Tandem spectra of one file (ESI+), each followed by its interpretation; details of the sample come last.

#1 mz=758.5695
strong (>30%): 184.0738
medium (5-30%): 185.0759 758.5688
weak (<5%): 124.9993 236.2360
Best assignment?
Lipid: PC 34:2 (C42H80NO8P, [M+H]+). Sum composition; the individual chains are not resolved. Observed at 722 s.
Peaks:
  758.5688 C42H81NO8P+ (precursor)
  236.2360 C16H30N+
  184.0738 C5H15NO4P+

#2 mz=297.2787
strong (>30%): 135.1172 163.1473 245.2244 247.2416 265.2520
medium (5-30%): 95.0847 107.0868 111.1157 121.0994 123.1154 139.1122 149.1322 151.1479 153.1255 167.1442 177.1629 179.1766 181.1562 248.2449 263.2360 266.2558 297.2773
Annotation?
Ion formula C19H37O2+; adduct and structure open. Class: Fatty Acyls. Observed at 62 s.
Peaks:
  297.2773 C19H37O2+ (precursor)
  265.2520 C18H33O+ (loss of CH4O)
  263.2360 C18H31O+ (loss of CH6O)
  247.2416 C18H31+ (loss of CH6O2)
  163.1473 C12H19+
  151.1479 C11H19+
  149.1322 C11H17+
  139.1122 C9H15O+
  135.1172 C10H15+
  111.1157 C8H15+
  95.0847 C7H11+

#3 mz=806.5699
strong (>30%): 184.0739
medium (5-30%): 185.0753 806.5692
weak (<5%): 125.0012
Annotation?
Lipid: PC 38:6 (C46H80NO8P, [M+H]+). Observed at 598 s.
Peaks:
  806.5692 C46H81NO8P+ (precursor)
  184.0739 C5H15NO4P+

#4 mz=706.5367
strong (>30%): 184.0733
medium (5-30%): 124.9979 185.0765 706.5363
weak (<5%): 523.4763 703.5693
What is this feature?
[M+H]+ of PC 30:0, C38H76NO8P (rule-based lipid annotation). Sum composition; the individual chains are not resolved. Observed at 669 s.
Peaks:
  706.5363 C38H77NO8P+ (precursor)
  184.0733 C5H15NO4P+

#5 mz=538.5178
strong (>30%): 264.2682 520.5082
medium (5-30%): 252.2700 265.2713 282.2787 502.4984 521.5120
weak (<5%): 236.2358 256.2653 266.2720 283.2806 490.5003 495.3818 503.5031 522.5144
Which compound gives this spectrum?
Fragments are those of a ceramide. Mass fits Cer 18:1;O2/16:0, C34H67NO3, as [M+H]+. Double-bond positions are not determined. Observed at 595 s.
Peaks:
  520.5082 C34H66NO2+ (loss of H2O)
  502.4984 C34H64NO+ (loss of 2 H2O)
  282.2787 C18H36NO+
  264.2682 C18H34N+

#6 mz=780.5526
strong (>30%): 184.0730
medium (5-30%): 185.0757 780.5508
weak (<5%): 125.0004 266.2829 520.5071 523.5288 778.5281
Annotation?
Lipid: PC 36:5 (C44H78NO8P, [M+H]+). Sum composition; the individual chains are not resolved. Observed at 606 s.
Peaks:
  780.5508 C44H79NO8P+ (precursor)
  520.5071 C34H66NO2+
  184.0730 C5H15NO4P+

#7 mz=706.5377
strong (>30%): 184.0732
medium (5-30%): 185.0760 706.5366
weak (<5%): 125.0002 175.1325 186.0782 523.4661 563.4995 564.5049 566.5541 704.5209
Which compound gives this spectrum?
phosphatidylcholine; PC 30:0; C38H76NO8P; [M+H]+. Sum composition; the individual chains are not resolved. Observed at 637 s.
Peaks:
  706.5366 C38H77NO8P+ (precursor)
  184.0732 C5H15NO4P+

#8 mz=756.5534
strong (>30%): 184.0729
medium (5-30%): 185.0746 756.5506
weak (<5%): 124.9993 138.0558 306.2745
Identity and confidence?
Fragments are those of a phosphatidylcholine. Mass fits PC 34:3, C42H78NO8P, as [M+H]+. Sum composition; the individual chains are not resolved. Observed at 531 s.
Peaks:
  756.5506 C42H79NO8P+ (precursor)
  184.0729 C5H15NO4P+

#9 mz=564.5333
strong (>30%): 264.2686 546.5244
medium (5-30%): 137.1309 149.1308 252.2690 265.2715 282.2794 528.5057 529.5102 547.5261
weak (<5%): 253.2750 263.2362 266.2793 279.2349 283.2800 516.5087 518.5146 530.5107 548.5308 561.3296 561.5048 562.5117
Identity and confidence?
ceramide; Cer 18:1;O2/18:1; C36H69NO3; [M+H]+. Observed at 629 s.
Peaks:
  546.5244 C36H68NO2+ (loss of H2O)
  282.2794 C18H36NO+
  264.2686 C18H34N+
  263.2362 C18H31O+
  252.2690 C17H34N+

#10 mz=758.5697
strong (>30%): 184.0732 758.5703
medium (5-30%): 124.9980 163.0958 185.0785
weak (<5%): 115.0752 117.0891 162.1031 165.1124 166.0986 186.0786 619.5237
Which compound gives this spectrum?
Level 3: PC 34:2 | C42H80NO8P | [M+H]+. Observed at 756 s.
Peaks:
  758.5703 C42H81NO8P+ (precursor)
  184.0732 C5H15NO4P+
  163.0958 C7H15O4+

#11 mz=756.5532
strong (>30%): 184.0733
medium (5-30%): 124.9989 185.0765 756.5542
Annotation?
Level 3: PC 34:3 | C42H78NO8P | [M+H]+. Observed at 564 s.
Peaks:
  756.5542 C42H79NO8P+ (precursor)
  184.0733 C5H15NO4P+
  124.9989 C2H6O4P+

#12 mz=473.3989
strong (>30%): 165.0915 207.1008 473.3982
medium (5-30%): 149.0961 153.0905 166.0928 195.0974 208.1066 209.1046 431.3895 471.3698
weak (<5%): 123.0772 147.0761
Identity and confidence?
[M+H]+ of C31H52O3. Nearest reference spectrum alpha-TOCHOPHERYL ACETATE, CC(=O)Oc1c(C)c(C)c2c(c1C)CCC(C)(CCCC(C)CCCC(C)CCCC(C)C)O2; the fit is partial, so an isomer is as likely. Chain isomers are possible. Observed at 609 s.
Peaks:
  473.3982 C31H53O3+ (precursor)
  431.3895 C29H51O2+ (loss of C2H2O)
  207.1008 C12H15O3+
  165.0915 C10H13O2+
  153.0905 C9H13O2+
  149.0961 C10H13O+

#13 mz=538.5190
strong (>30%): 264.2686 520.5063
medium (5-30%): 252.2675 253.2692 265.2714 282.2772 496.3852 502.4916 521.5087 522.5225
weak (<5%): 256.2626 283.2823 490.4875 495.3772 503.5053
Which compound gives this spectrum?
Head-group and chain ions give ceramide: Cer 18:1;O2/16:0, C34H67NO3, [M+H]+. Observed at 629 s.
Peaks:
  520.5063 C34H66NO2+ (loss of H2O)
  282.2772 C18H36NO+
  264.2686 C18H34N+
  256.2626 C16H34NO+
  252.2675 C17H34N+

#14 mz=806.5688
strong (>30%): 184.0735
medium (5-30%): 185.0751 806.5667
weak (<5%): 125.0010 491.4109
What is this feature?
Level 3: PC 38:6 | C46H80NO8P | [M+H]+. Sum composition; the individual chains are not resolved. Observed at 565 s.
Peaks:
  184.0735 C5H15NO4P+

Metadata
Mass spectrometer: maXis
Study design: Fecal samples from people with cystic fibrosis were profiled by LC-MS for GNPS analysis.
Run type: standard
Study: CF Fecal study
